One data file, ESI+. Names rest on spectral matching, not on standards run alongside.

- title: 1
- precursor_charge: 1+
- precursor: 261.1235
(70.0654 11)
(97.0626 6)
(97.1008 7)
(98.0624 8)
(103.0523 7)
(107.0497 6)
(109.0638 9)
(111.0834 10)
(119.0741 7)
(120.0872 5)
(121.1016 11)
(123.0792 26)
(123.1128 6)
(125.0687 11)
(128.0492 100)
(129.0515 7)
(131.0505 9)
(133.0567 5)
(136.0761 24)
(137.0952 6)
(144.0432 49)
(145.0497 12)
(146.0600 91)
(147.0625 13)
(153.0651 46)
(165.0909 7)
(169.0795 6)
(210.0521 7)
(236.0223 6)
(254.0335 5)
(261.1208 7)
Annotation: C14H17N2O3+; most likely C14H16N2O3 as [M+H]+. No structure assigned. Confidence 0.93. Elutes at 2.9 min.
Peaks: m/z 70.0654 C4H8N+ (C10H9NO3 lost); m/z 97.1008 C7H13+ (C7H4N2O3 lost); m/z 107.0497 C7H7O+ (C7H10N2O2 lost); m/z 109.0638 C7H9O+ (C7H8N2O2 lost); m/z 121.1016 C9H13+ (C5H4N2O3 lost); m/z 128.0492 C9H6N+ (C5H11NO3 lost); m/z 136.0761 C8H10NO+ (C6H7NO2 lost); m/z 137.0952 C9H13O+ (C5H4N2O2 lost); m/z 144.0432 C9H6NO+ (C5H11NO2 lost); m/z 146.0600 C9H8NO+ (C5H9NO2 lost); m/z 153.0651 C7H9N2O2+ (C7H8O lost); m/z 165.0909 C10H13O2+ (C4H4N2O lost); m/z 261.1208 C14H17N2O3+ precursor

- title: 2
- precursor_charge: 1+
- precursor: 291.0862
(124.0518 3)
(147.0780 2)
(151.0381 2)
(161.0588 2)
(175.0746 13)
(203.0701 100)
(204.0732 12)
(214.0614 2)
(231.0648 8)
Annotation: C15H15O6+; most likely C15H14O6 as [M+H]+. No structure assigned. Confidence 0.94. Elutes at 3.0 min.
Peaks: m/z 175.0746 C11H11O2+ (C4H4O4 lost); m/z 203.0701 C12H11O3+ (C3H4O3 lost); m/z 231.0648 C13H11O4+ (C2H4O2 lost)

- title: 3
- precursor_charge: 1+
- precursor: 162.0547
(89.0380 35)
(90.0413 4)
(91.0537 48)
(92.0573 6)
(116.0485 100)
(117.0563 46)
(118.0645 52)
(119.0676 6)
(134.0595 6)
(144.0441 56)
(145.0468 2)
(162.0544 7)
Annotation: Indole-3-carboxylic acid, C9H7NO2, [M+H]+, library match (level 2). SMILES O=C(O)c1c[nH]c2ccccc12. Compound class: Organoheterocyclic compounds / Indoles and derivatives. Elutes at 2.9 min.
Peaks: m/z 89.0380 C7H5+ (C2H3NO2 lost); m/z 91.0537 C7H7+ (C2HNO2 lost); m/z 116.0485 C8H6N+ (CH2O2 lost); m/z 117.0563 C8H7N+•; m/z 118.0645 C8H8N+ (CO2 lost); m/z 144.0441 C9H6NO+ (H2O lost); m/z 162.0544 C9H8NO2+ precursor

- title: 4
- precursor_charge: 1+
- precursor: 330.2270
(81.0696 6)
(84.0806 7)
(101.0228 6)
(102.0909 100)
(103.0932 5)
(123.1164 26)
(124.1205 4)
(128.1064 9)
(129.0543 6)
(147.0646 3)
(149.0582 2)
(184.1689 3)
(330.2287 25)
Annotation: C17H32NO5+; most likely C17H31NO5 as [M+H]+. No structure assigned. Class: Fatty Acyls. Confidence 0.90. Elutes at 2.7 min.
Ranked candidates for C17H31NO5 [M+H]+: CCOC(=O)CCC(=O)OC1CC(C)(C)N(CCO)C(C)(C)C1 (in silico) (0.20); CCOC(=O)CCC(=O)OC(C)N1C(C)(C)CC(O)CC1(C)C (0.03); none of these (0.77)
Peaks: m/z 81.0696 C6H9+; m/z 84.0806 C5H10N+; m/z 101.0228 C4H5O3+; m/z 102.0909 C5H12NO+; m/z 123.1164 C9H15+; m/z 128.1064 C7H14NO+; m/z 129.0543 C6H9O3+; m/z 330.2287 C17H32NO5+ precursor

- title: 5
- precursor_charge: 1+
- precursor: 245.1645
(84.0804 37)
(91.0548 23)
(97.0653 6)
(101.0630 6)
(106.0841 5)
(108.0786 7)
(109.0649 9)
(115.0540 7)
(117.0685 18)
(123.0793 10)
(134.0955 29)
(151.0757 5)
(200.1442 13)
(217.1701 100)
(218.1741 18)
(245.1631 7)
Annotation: C15H21N2O+; most likely C15H20N2O as [M+H]+. No structure assigned. Class: Carboxylic acids and derivatives. Confidence 0.96. Elutes at 2.2 min.
Ranked candidates for C15H20N2O [M+H]+: Verruculotoxin, OC1=NC(Cc2ccccc2)CN2CCCCC12 (0.36); none of these (0.64)
Peaks: m/z 84.0804 C5H10N+ (C10H11NO lost); m/z 91.0548 C7H7+ (C8H14N2O lost); m/z 97.0653 C6H9O+ (C9H12N2 lost); m/z 109.0649 C7H9O+ (C8H12N2 lost); m/z 115.0540 C9H7+ (C6H14N2O lost); m/z 117.0685 C9H9+ (C6H12N2O lost); m/z 134.0955 C9H12N+ (C6H9NO lost); m/z 217.1701 C14H21N2+ (CO lost); m/z 245.1631 C15H21N2O+ precursor

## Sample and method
Source: Pseudogymnoascus pannorum
Acquired on: impact HD
Preparation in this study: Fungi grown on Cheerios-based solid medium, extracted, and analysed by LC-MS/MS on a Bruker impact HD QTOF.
Medium: Cheerios-based medium
Material: fungal culture extract
Dataset: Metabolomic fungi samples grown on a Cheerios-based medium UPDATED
